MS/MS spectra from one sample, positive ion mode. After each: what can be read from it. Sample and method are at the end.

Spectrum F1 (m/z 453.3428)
strong (>30%): 100.1120 [C6H14N+] 209.1648 [C12H21N2O+] 210.1488 [C12H20NO2+] 435.3326 [C24H43N4O3+] 453.3431 [precursor]
medium (5-30%): 83.0856 [C6H11+] 128.0704 [C6H10NO2+] 139.0865 [C7H11N2O+] 182.1538 [C11H20NO+] 226.1913 [C12H24N3O+] 326.2789 336.2275 [C18H30N3O3+]
weak (<5%): 55.0546 [C4H7+] 111.0441 [C6H7O2+] 127.0862 140.0705 [C7H10NO2+] 228.1595 [C12H22NO3+] 436.3366
Annotation: Ion formula C24H45N4O4+; adduct and structure open. Class: Lactams. (p = 1.00). Elutes at 179 s.

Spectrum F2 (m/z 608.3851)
strong (>30%): 89.0597 [C4H9O2+ (*CCOCCO)] 133.0859 [C6H13O3+ (*CCOCCOCCO)]
medium (5-30%): 87.0441 [C4H7O2+] 177.1124 [C8H17O4+ (*CCOCCOCCOCCO)]
weak (<5%): 73.0086 99.0821
Annotation: [M+NH4]+ of C26H54O14: HO-PEG13-OH, OCCOCCOCCOCCOCCOCCOCCOCCOCCOCCOCCOCCOCCO. Class: Organooxygen compounds. (p = 0.97). Elutes at 183 s.
Candidates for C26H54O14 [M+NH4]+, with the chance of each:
  HO-PEG13-OH, OCCOCCOCCOCCOCCOCCOCCOCCOCCOCCOCCOCCOCCO, p=97%
  none of these, p=3%

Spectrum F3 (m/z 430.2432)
strong (>30%): 216.1230 [C10H18NO4+]
medium (5-30%): 102.0913 [C5H12NO+] 115.0388 [C5H7O3+] 123.1167 [C9H15+] 159.0649 [C7H11O4+] 430.2433 [precursor]
weak (<5%): 77.0142 81.0700 [C6H9+] 84.0809 99.0439 176.0908 242.1399
Annotation: Ion formula C21H36NO8+; adduct and structure open. Class: Carboxylic acids and derivatives. (p = 0.99). Elutes at 188 s.

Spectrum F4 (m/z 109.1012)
strong (>30%): 67.0545 [C5H7+] 81.0700 [C6H9+] 109.1011 [precursor]
medium (5-30%): 55.0547 [C4H7+] 87.0040
weak (<5%): 65.0389 69.0702 79.0545 [C6H7+] 107.0856
Annotation: Ion formula C8H13+; adduct and structure open. (p = 1.00). Elutes at 191 s.

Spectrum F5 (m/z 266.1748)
strong (>30%): 234.1492 [C14H20NO2+] 266.1749 [precursor]
medium (5-30%): 212.7572 220.9060
weak (<5%): 62.9533 95.8837 97.0721 99.8540 238.9163
Annotation: Ion formula C15H24NO3+; adduct and structure open. (p = 0.92). Elutes at 204 s.

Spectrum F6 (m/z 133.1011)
strong (>30%): 91.0543 [C7H7+] 105.0699 [C8H9+] 133.1011 [precursor]
medium (5-30%): 72.9372 74.9378 92.9004
weak (<5%): 73.9380 111.0210 115.9642 131.0855
Annotation: Ion formula C10H13+; adduct and structure open. (p = 1.00). Elutes at 225 s.

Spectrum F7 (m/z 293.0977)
strong (>30%): 132.0655 [C5H10NO3+] 160.0605 [C6H10NO4+ (*CCN(CC(=O)O)CC(=O)O)]
medium (5-30%): 86.0601 [C4H8NO+] 88.0393 [C3H6NO2+] 114.0548 [C5H8NO2+] 293.0981 [precursor]
weak (<5%): 74.0604 [C3H8NO+]
Annotation: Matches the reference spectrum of EDTA. Formula C10H16N2O8, ion [M+H]+, structure O=C(O)CN(CCN(CC(=O)O)CC(=O)O)CC(=O)O. (Carboxylic acids and derivatives). Elutes at 229 s.

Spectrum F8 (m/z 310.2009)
strong (>30%): 85.0285 [C4H5O2+]
medium (5-30%): 60.0812 [C3H10N+] 93.0699 [C7H9+] 121.1013 [C9H13+] 310.2016 [precursor]
weak (<5%): 79.0543 108.0445 156.0112 156.0771 251.1275 290.9791
Annotation: Level 3: CAR 10:3 | C17H27NO4 | [M+H]+. Double-bond position and branching are not determined. Elutes at 233 s.

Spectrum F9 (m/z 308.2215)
strong (>30%): 290.2112 [C18H28NO2+] 308.2216 [precursor]
weak (<5%): 136.0757 179.1302 262.2162 [C17H28NO+] 291.2138
Annotation: C18H30NO3+; most likely C18H29NO3 as [M+H]+. No structure assigned. (p = 0.99). Elutes at 236 s.
Candidates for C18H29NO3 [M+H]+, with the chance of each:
  1-hydroxy-12-(5-hydroxy-6-methylpyridin-2-yl)dodecan-6-one, Cc1nc(CCCCCCC(=O)CCCCCO)ccc1O, p=6%
  12-(4-hydroxyanilino)dodecanoic acid, O=C(O)CCCCCCCCCCCNc1ccc(O)cc1, p=4%
  O=C(O)CC1(CN2CC3(CCCCC3)CC2=O)CCCCC1, p=3%
  none of these, p=87%

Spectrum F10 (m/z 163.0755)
strong (>30%): 105.0336 [C7H5O+] 140.0299
medium (5-30%): 100.0245 113.9636 116.9662 139.9820 140.9724 163.0760 [precursor]
weak (<5%): 53.0392 53.9284 67.0543 84.9595 91.0537 93.0699 107.0848 118.0346 121.1015 122.0196
Annotation: Ion formula C10H11O2+; adduct and structure open. (p = 0.94). Elutes at 250 s.
Candidates, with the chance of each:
  3-hydroxypropyl benzoate, O=C(OCCCO)c1ccccc1 as [M+H-H2O]+, p=5%
  Benzoylacetone, CC(=O)CC(=O)c1ccccc1 as [M+H]+, p=5%
  Allyl benzoate, C=CCOC(=O)c1ccccc1 as [M+H]+, p=4%
  none of these, p=86%

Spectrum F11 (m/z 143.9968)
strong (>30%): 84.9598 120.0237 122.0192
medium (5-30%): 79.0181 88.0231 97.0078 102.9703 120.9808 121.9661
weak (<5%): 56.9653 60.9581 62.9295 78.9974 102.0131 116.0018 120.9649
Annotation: No confident match or formula. Elutes at 254 s.

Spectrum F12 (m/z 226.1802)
strong (>30%): 81.0701 [C6H9+] 163.1481 [C12H19+] 180.1747 [C12H22N+] 226.1802 [precursor]
medium (5-30%): 55.0547 [C4H7+] 57.0703 [C4H9+] 67.0546 [C5H7+] 69.0702 [C5H9+] 83.0857 [C6H11+] 93.0699 [C7H9+] 95.0855 [C7H11+] 97.1012 [C7H13+] 107.0855 [C8H11+] 121.1012 [C9H13+] 124.1120 [C8H14N+] 173.1325 181.1586 [C12H21O+] 208.1696
Annotation: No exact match. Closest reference: FA 13:1;O2 ([M+H-H2O]+ 227.1642), shifted by -0.9840 (+HN -O). That gives C13H24NO2+. Most simply O replaced by NH (such as acid to amide), position undetermined. Treat the relationship as a lead only. Elutes at 258 s.

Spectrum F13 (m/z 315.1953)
strong (>30%): 251.1796 [C19H23+] 269.1898 [C19H25O+] 315.1954 [precursor]
medium (5-30%): 145.1013 [C11H13+] 195.1169 [C15H15+] 297.1848 [C20H25O2+]
weak (<5%): 81.0701 [C6H9+] 85.0285 [C4H5O2+] 95.0857 [C7H11+] 157.1014 [C12H13+] 169.1008 [C13H13+] 175.1114 [C12H15O+] 183.1163 [C14H15+] 189.8429 209.1317 [C16H17+] 213.1268 [C15H17O+] 223.1481 [C17H19+] 270.1940
Annotation: Ion formula C20H27O3+; adduct and structure open. Class: Prenol lipids. (p = 1.00). Elutes at 264 s.

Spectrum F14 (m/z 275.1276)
strong (>30%): 275.1279 [precursor]
medium (5-30%): 133.0649 [C9H9O+] 151.0757 [C9H11O2+]
weak (<5%): 56.0325 57.9142 147.0791 149.0607 159.1178 [C12H15+] 161.0602 [C10H9O2+] 162.0675 [C10H10O2+•] 179.0703 [C10H11O3+] 257.1171 [C16H17O3+] 261.1474
Annotation: Ion formula C16H19O4+; adduct and structure open. (p = 0.99). Elutes at 265 s.

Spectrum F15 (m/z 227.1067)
strong (>30%): 117.0699 [C9H9+] 149.0599 [C9H9O2+] 227.1067 [precursor]
medium (5-30%): 91.0543 [C7H7+] 105.0698 [C8H9+] 121.0648 [C8H9O+] 123.0441 [C7H7O2+] 129.0697 [C10H9+] 131.0858 [C10H11+] 135.0438 [C8H7O2+] 143.0856 [C11H11+] 167.0852 [C13H11+] 194.0730 [C14H10O+•] 195.0802 [C14H11O+] 212.0827 [C14H12O2+•]
weak (<5%): 103.0543 [C8H7+] 166.0778 177.0699 [C14H9+]
Annotation: Ion formula C15H15O2+; adduct and structure open. Class: Stilbenes. (p = 1.00). Elutes at 265 s.

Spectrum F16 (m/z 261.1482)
strong (>30%): 147.0804 [C10H11O+]
medium (5-30%): 119.0855 [C9H11+] 135.0803 [C9H11O+] 215.1433 [C15H19O+] 225.1278 [C16H17O+] 243.1374 [C16H19O2+] 261.1482 [precursor]
weak (<5%): 77.0823 84.9596 121.0650 [C8H9O+] 148.0837 201.1247 206.1101 258.1889
Annotation: Ion formula C16H21O3+; adduct and structure open. (p = 1.00). Elutes at 274 s.

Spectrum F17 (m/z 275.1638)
strong (>30%): 147.0804 [C10H11O+] 229.1580 [C16H21O+] 275.1639 [precursor]
medium (5-30%): 133.0647 [C9H9O+] 159.0804 [C11H11O+] 173.0960 [C12H13O+]
weak (<5%): 107.0489 [C7H7O+] 109.0647 [C7H9O+] 110.9676 121.0643 [C8H9O+] 125.9832 140.0254 210.9506
Annotation: Ion formula C17H23O3+; adduct and structure open. Class: Prenol lipids. (p = 1.00). Elutes at 274 s.

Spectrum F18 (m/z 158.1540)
strong (>30%): 102.0913 [C5H12NO+] 158.1540 [precursor]
medium (5-30%): 57.0703 [C4H9+] 117.9594
weak (<5%): 76.9332 116.1069 135.9699
Annotation: C9H20NO+; most likely C9H19NO as [M+H]+. No structure assigned. (p = 0.97). Elutes at 275 s.

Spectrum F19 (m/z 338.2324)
strong (>30%): 338.2320 [precursor]
medium (5-30%): 150.0678 [C9H10O2+•] 306.2056 [C18H28NO3+]
weak (<5%): 124.9210 175.9485 212.8382
Annotation: Ion formula C19H32NO4+; adduct and structure open. (p = 0.91). Elutes at 275 s.
Candidates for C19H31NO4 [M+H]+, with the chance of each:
  C=C1CCCC2(C)CC3OC(=O)C(CNCC(OC)OC)C3CC12, p=35%
  none of these, p=65%

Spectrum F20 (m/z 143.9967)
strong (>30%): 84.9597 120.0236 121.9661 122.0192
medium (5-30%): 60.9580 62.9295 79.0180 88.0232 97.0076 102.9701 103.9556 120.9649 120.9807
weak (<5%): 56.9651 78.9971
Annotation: No confident match or formula. Elutes at 285 s.

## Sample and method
Sample origin: Rattus norvegicus
Acquired on: Q Exactive
Preparation in this study: Plasma extracted with methanol-water (4:1); reverse-phase C18 LC-MS/MS, positive electrospray, Q Exactive.
Method: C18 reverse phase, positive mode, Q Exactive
Strain: Sprague-Dawley
Treatment: prebiotic diet
Time: day 60
Extract: methanol-water (4:1)
Light cycle: circadian disruption
Material: blood plasma
Latitude and longitude as deposited: 40.10 N, 102.50 W
Study: ONR Primary - Rat - plasma
Repository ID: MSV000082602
